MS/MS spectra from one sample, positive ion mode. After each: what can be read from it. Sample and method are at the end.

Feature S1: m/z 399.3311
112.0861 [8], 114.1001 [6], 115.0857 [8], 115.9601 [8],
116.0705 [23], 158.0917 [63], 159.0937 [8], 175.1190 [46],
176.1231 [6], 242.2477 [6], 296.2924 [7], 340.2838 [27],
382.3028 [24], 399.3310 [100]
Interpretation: C21H43N4O3+; most likely C21H42N4O3 as [M+H]+. No structure assigned. Confidence 0.96. Elutes at 361 s.
Peaks:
399.3310 C21H43N4O3+ precursor
382.3028 C21H40N3O3+ (NH3 lost)
340.2838 C20H38NO3+ (CH5N3 lost)
296.2924 C19H38NO+
242.2477 C15H32NO+
175.1190 C6H15N4O2+
158.0917 C6H12N3O2+
116.0705 C5H10NO2+
115.0857 C5H11N2O+
112.0861 C5H10N3+

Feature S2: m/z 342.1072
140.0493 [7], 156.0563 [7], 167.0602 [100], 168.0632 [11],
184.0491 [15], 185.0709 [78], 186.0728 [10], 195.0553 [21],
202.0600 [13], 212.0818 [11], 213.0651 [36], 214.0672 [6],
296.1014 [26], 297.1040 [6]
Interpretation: C17H16N3O5+; most likely C17H15N3O5 as [M+H]+. No structure assigned. Confidence 0.99. Elutes at 272 s.
Peaks:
296.1014 C16H14N3O3+ (CH2O2 lost)
213.0651 C12H9N2O2+
212.0818 C12H10N3O+
202.0600 C10H8N3O2+
195.0553 C12H7N2O+
185.0709 C11H9N2O+
184.0491 C10H6N3O+
167.0602 C11H7N2+
156.0563 C9H6N3+
140.0493 C10H6N+
Possible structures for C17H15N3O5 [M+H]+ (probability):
12% O=C(O)CCC(NC(=O)c1cc2c(cn1)[nH]c1ccccc12)C(=O)O (in silico)
8% O=C(O)CCC(NC(=O)c1nccc2c1[nH]c1ccccc12)C(=O)O (in silico)
80% something else

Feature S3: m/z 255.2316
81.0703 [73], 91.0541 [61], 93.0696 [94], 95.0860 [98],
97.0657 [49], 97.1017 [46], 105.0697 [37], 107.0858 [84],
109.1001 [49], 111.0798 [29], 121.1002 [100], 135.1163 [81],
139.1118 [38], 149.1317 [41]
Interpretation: Ion formula C16H31O2+; adduct and structure open. Class: Fatty Acyls. Confidence 1.00. Elutes at 483 s.
Peaks:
139.1118 C9H15O+
135.1163 C10H15+
121.1002 C9H13+
111.0798 C7H11O+
109.1001 C8H13+
107.0858 C8H11+
105.0697 C8H9+
97.1017 C7H13+
97.0657 C6H9O+
95.0860 C7H11+
93.0696 C7H9+
91.0541 C7H7+
81.0703 C6H9+

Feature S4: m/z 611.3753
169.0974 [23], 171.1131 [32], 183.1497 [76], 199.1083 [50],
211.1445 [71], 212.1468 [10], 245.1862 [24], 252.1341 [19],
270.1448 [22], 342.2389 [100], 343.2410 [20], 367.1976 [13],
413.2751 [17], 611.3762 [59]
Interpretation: C29H51N6O8+; most likely C29H50N6O8 as [M+H]+. No structure assigned. Confidence 0.99. Elutes at 206 s.
Peaks:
611.3762 C29H51N6O8+ precursor
270.1448 C12H20N3O4+
252.1341 C12H18N3O3+
245.1862 C12H25N2O3+
211.1445 C11H19N2O2+
199.1083 C9H15N2O3+
183.1497 C10H19N2O+
171.1131 C8H15N2O2+
169.0974 C8H13N2O2+

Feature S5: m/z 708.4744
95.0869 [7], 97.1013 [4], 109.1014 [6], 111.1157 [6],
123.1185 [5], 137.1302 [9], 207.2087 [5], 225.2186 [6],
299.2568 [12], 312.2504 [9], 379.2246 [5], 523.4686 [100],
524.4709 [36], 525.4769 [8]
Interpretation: Ion formula C36H71NO10P+; adduct and structure open. Class: Glycerophospholipids. Confidence 0.98. Elutes at 560 s.
Peaks:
312.2504 C18H34NO3+
299.2568 C18H35O3+
225.2186 C15H29O+
207.2087 C15H27+
123.1185 C9H15+
111.1157 C8H15+
109.1014 C8H13+
97.1013 C7H13+
95.0869 C7H11+

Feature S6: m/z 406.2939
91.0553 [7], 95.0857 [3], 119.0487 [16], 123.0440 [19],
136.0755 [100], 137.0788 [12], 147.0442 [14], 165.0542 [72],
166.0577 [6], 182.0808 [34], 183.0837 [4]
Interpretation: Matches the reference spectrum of Tyr-C15:0. Formula C24H39NO4, ion [M+H]+, structure CCCCCCCCCCCCCCC(=O)NC(Cc1ccc(O)cc1)C(=O)O. Chain isomers are possible. Elutes at 437 s.
Peaks:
182.0808 C9H12NO3+
165.0542 C9H9O3+
147.0442 C9H7O2+
136.0755 C8H10NO+
123.0440 C7H7O2+
119.0487 C8H7O+
95.0857 C7H11+
91.0553 C7H7+

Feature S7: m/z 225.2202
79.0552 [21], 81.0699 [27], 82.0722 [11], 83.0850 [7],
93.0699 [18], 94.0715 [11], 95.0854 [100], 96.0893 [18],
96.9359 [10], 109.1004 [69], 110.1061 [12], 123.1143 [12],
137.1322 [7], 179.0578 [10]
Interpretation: Ion formula C15H29O+; adduct and structure open. Confidence 1.00. Elutes at 490 s.
Peaks:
137.1322 C10H17+ (C5H12O lost)
109.1004 C8H13+
95.0854 C7H11+
93.0699 C7H9+
83.0850 C6H11+
81.0699 C6H9+
79.0552 C6H7+

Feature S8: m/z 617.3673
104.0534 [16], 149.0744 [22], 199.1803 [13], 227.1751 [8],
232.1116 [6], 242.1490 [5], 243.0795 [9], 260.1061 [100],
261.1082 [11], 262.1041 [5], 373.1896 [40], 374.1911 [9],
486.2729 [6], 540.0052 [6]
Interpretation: C28H53N6O7S+; most likely C28H52N6O7S as [M+H]+. No structure assigned. Confidence 0.96. Elutes at 242 s.
Peaks:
242.1490 C11H20N3O3+
227.1751 C12H23N2O2+
199.1803 C11H23N2O+
149.0744 C5H13N2OS+
104.0534 C4H10NS+

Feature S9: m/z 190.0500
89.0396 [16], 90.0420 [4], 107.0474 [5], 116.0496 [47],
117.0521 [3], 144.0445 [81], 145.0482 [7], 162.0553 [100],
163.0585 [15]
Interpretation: C10H7NO3, [M+H]+: Kynurenic acid or an isomer (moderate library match). O=C(O)c1cc(=O)c2ccccc2[nH]1 Ambiguous: 1-oxo-1,2-dihydroisoquinoline-3-carboxylic acid (O=C(O)c1cc2ccccc2c(=O)[nH]1) fits too. Elutes at 112 s.
Peaks:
162.0553 C9H8NO2+ (CO lost)
144.0445 C9H6NO+ (CH2O2 lost)
116.0496 C8H6N+ (C2H2O3 lost)
89.0396 C7H5+

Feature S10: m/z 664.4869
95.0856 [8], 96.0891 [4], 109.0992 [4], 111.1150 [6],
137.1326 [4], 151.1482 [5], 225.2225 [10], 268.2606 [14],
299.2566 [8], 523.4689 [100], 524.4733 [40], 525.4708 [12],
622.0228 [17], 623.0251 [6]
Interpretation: [M+H]+ of PE 30:0, C35H70NO8P. Confidence 0.95. Elutes at 547 s.
Peaks:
523.4689 C33H63O4+
299.2566 C18H35O3+
268.2606 C17H34NO+
225.2225 C15H29O+
151.1482 C11H19+
137.1326 C10H17+
111.1150 C8H15+
109.0992 C8H13+
95.0856 C7H11+

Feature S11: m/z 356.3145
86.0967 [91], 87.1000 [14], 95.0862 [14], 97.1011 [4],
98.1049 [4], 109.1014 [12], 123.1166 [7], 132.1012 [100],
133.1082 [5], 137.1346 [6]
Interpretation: [M+H]+ of C21H41NO3; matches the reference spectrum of CCCCCCCCCCCCCCC(=O)NC(CC(C)C)C(=O)O. The spectrum does not place double bonds or branches. Elutes at 486 s.
Peaks:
132.1012 C6H14NO2+
123.1166 C9H15+
109.1014 C8H13+
97.1011 C7H13+
95.0862 C7H11+
86.0967 C5H12N+

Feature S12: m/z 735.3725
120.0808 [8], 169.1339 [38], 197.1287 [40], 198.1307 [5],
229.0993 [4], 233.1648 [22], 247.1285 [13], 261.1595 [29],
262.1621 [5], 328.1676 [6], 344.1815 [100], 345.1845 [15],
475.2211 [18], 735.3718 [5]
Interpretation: C35H55N6O9S+; most likely C35H54N6O9S as [M+H]+. No structure assigned. Confidence 0.96. Elutes at 226 s.
Peaks:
735.3718 C35H55N6O9S+ precursor
261.1595 C15H21N2O2+
233.1648 C14H21N2O+
197.1287 C10H17N2O2+
169.1339 C9H17N2O+
120.0808 C8H10N+

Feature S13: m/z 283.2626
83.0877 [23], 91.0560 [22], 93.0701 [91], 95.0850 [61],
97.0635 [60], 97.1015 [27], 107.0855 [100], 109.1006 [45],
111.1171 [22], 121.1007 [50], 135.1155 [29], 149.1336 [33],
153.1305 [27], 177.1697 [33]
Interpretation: C18H35O2+; most likely C18H34O2 as [M+H]+. No structure assigned. Confidence 0.82. Elutes at 438 s.
Peaks:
149.1336 C11H17+
135.1155 C10H15+
121.1007 C9H13+
111.1171 C8H15+
109.1006 C8H13+
107.0855 C8H11+
97.1015 C7H13+
97.0635 C6H9O+
95.0850 C7H11+
93.0701 C7H9+
91.0560 C7H7+

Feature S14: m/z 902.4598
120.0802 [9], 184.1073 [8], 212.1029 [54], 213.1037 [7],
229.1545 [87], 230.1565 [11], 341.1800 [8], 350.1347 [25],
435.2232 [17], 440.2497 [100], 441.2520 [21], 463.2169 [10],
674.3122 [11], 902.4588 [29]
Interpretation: C42H64N9O13+; most likely C42H63N9O13 as [M+H]+. No structure assigned. Confidence 0.90. Elutes at 221 s.
Peaks:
902.4588 C42H64N9O13+ precursor
212.1029 C9H14N3O3+
120.0802 C8H10N+
Possible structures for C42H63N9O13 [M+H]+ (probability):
14% CCC(C)C(NC(=O)C1CCCN1C(=O)C(CC(N)=O)NC(=O)C1CCCN1C(=O)C(NC(=O)C(CC(=O)O)NC(=O)C(CO)NC(=O)C(N)Cc1ccccc1)C(C)CC)C(=O)O
86% something else

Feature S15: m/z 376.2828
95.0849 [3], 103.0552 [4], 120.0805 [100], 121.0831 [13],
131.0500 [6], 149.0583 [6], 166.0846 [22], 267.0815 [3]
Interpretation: C23H38NO3+; most likely C23H37NO3 as [M+H]+. No structure assigned. Confidence 0.92. Elutes at 471 s.
Peaks:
166.0846 C9H12NO2+
149.0583 C9H9O2+
131.0500 C9H7O+
120.0805 C8H10N+
103.0552 C8H7+
Possible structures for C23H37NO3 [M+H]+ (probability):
32% N-Tetradecanoylphenylalanine, CCCCCCCCCCCCCC(=O)NC(Cc1ccccc1)C(=O)O
68% something else

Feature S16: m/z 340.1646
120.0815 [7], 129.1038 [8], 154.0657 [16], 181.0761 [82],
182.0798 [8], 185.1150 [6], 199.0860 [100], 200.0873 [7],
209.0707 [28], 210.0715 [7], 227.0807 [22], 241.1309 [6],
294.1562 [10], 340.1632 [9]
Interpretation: C19H22N3O3+; most likely C19H21N3O3 as [M+H]+. No structure assigned. Confidence 0.97. Elutes at 300 s.
Peaks:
340.1632 C19H22N3O3+ precursor
241.1309 C15H17N2O+ (C4H5NO2 lost)
227.0807 C13H11N2O2+
209.0707 C13H9N2O+
199.0860 C12H11N2O+
181.0761 C12H9N2+
154.0657 C11H8N+
129.1038 C6H13N2O+
120.0815 C8H10N+
Possible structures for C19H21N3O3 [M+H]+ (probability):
33% Cc1nc(C(=O)NC(CC(C)C)C(=O)O)cc2c1[nH]c1ccccc12
32% CCC(C)C(NC(=O)c1cc2c([nH]c3ccccc32)c(C)n1)C(=O)O
35% something else

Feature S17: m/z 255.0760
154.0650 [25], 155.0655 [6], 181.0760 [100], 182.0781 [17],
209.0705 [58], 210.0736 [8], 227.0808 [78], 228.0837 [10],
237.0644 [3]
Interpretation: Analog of 11-Hydroxycanthin-6-one (O=c1cccc2c1c1cc[nH]c3ccc(=O)n2c31); mass difference +18.0106, +H2O. Ion formula C14H11N2O3+. The scaffold is a hypothesis. Elutes at 282 s.
Peaks:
237.0644 C14H9N2O2+ (H2O lost)
227.0808 C13H11N2O2+ (CO lost)
209.0705 C13H9N2O+ (CH2O2 lost)
181.0760 C12H9N2+ (C2H2O3 lost)
154.0650 C11H8N+

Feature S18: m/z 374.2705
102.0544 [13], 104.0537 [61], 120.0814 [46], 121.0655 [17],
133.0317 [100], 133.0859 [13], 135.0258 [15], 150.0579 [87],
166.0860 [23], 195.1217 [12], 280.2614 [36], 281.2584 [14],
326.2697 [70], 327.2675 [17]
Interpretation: C20H40NO3S+; most likely C20H39NO3S as [M+H]+. No structure assigned. Class: Carboxylic acids and derivatives. Confidence 0.94. Elutes at 466 s.
Peaks:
326.2697 C19H36NO3+ (CH4S lost)
280.2614 C18H34NO+ (C2H6O2S lost)
195.1217 C12H19S+
166.0860 C9H12NO2+
150.0579 C5H12NO2S+
135.0258 C8H7S+
133.0317 C5H9O2S+
121.0655 C8H9O+
120.0814 C8H10N+
104.0537 C4H10NS+
102.0544 C4H8NO2+

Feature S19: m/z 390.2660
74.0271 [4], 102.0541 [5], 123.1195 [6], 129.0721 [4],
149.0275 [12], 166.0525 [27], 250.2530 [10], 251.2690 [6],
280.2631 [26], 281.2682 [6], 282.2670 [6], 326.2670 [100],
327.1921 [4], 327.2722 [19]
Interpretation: C20H40NO4S+; most likely C20H39NO4S as [M+H]+. No structure assigned. Confidence 0.94. Elutes at 394 s.
Peaks:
326.2670 C19H36NO3+ (CH4OS lost)
280.2631 C18H34NO+
250.2530 C17H32N+
166.0525 C5H12NO3S+
149.0275 C5H9O3S+
129.0721 C7H13S+
102.0541 C4H8NO2+
Possible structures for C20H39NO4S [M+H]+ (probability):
14% 4-methylsulfinyl-2-(pentadecanoylamino)butanoic acid, CCCCCCCCCCCCCCC(=O)NC(CCS(C)=O)C(=O)O (in silico)
86% something else

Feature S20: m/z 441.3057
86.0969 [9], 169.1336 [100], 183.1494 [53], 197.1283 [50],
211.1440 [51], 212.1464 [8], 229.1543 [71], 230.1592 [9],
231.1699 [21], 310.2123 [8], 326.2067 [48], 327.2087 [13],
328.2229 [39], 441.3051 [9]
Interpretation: C22H41N4O5+; most likely C22H40N4O5 as [M+H]+. No structure assigned. Confidence 0.97. Elutes at 216 s.
Peaks:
441.3051 C22H41N4O5+ precursor
326.2067 C16H28N3O4+
310.2123 C16H28N3O3+
231.1699 C11H23N2O3+
229.1543 C11H21N2O3+
211.1440 C11H19N2O2+
197.1283 C10H17N2O2+
183.1494 C10H19N2O+
169.1336 C9H17N2O+
86.0969 C5H12N+

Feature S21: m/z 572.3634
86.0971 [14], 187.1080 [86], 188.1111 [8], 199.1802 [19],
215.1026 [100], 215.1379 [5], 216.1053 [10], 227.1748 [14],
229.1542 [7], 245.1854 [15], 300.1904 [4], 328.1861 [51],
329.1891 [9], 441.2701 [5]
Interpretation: C27H50N5O8+; most likely C27H49N5O8 as [M+H]+. No structure assigned. Confidence 0.94. Elutes at 242 s.
Peaks:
245.1854 C12H25N2O3+
229.1542 C11H21N2O3+
227.1748 C12H23N2O2+
215.1379 C10H19N2O3+
215.1026 C9H15N2O4+
199.1802 C11H23N2O+
187.1080 C8H15N2O3+
86.0971 C5H12N+

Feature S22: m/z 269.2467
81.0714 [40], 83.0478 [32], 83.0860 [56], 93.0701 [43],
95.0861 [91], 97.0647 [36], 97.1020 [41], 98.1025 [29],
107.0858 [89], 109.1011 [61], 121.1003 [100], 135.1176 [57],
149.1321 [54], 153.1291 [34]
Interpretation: Ion formula C17H33O2+; adduct and structure open. Confidence 1.00. Elutes at 497 s.
Peaks:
153.1291 C10H17O+
135.1176 C10H15+
121.1003 C9H13+
109.1011 C8H13+
107.0858 C8H11+
97.1020 C7H13+
97.0647 C6H9O+
95.0861 C7H11+
93.0701 C7H9+
83.0860 C6H11+
83.0478 C5H7O+
81.0714 C6H9+

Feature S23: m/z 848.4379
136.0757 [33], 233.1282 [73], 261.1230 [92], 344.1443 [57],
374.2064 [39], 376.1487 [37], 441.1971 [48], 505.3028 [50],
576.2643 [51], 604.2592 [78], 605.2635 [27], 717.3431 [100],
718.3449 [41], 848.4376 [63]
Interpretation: C40H62N7O13+; most likely C40H61N7O13 as [M+H]+. No structure assigned. Confidence 0.96. Elutes at 234 s.
Peaks:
848.4376 C40H62N7O13+ precursor
261.1230 C14H17N2O3+
233.1282 C13H17N2O2+
136.0757 C8H10NO+

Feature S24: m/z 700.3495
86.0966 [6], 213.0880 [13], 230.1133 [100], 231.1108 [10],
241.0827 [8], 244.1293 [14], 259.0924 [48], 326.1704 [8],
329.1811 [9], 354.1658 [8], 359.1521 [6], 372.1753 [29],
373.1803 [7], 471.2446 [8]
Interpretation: C30H50N7O12+; most likely C30H49N7O12 as [M+H]+. No structure assigned. Confidence 0.95. Elutes at 165 s.
Peaks:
86.0966 C5H12N+
Possible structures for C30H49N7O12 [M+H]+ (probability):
49% CCC(C)C(NC(=O)C(CCC(=O)O)NC(=O)C(N)CCC(=O)O)C(=O)NC(C(=O)N1CCCC1C(=O)NC(CC(N)=O)C(=O)O)C(C)C
51% something else

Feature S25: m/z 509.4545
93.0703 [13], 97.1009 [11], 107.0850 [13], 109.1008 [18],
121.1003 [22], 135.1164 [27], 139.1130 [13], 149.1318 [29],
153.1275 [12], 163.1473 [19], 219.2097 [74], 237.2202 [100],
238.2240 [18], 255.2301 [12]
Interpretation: Level 3: related to *OC(CC=CCCCCCCCC(=O)O)CCCCCC with * = one 16:1 acyl chain, with -C2H2 (-26.0157 Da). Formula C32H60O4, [M+H]+. Treat the relationship as a lead only. Elutes at 484 s.
Peaks:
255.2301 C16H31O2+
237.2202 C16H29O+
219.2097 C16H27+
163.1473 C12H19+
153.1275 C10H17O+
149.1318 C11H17+
139.1130 C9H15O+
135.1164 C10H15+
121.1003 C9H13+

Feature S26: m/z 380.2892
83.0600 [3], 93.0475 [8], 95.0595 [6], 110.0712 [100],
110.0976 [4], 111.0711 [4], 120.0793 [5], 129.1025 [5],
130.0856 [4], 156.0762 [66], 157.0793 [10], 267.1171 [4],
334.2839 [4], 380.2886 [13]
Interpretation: C21H38N3O3+; most likely C21H37N3O3 as [M+H]+. No structure assigned. Class: Carboxylic acids and derivatives. Confidence 0.95. Elutes at 356 s.
Peaks:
380.2886 C21H38N3O3+ precursor
156.0762 C6H10N3O2+
129.1025 C6H13N2O+
120.0793 C8H10N+
110.0712 C5H8N3+
95.0595 C5H7N2+
Possible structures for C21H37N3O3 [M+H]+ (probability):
9% 3-(1H-imidazol-5-yl)-2-(pentadecanoylamino)propanoic acid, CCCCCCCCCCCCCCC(=O)NC(Cc1cnc[nH]1)C(=O)O (in silico)
5% His-C15:0, CCCCCCCCCCCCCCC(=O)NC(Cc1ncc[nH]1)C(=O)O
86% something else

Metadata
Source given for the study: environmental samples
Acquired on: maXis
Preparation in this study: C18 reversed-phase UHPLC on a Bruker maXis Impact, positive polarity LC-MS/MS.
Material: bacterial isolate
Setting: cave
Title: Cave Bacteria Metabolic Profiling
MassIVE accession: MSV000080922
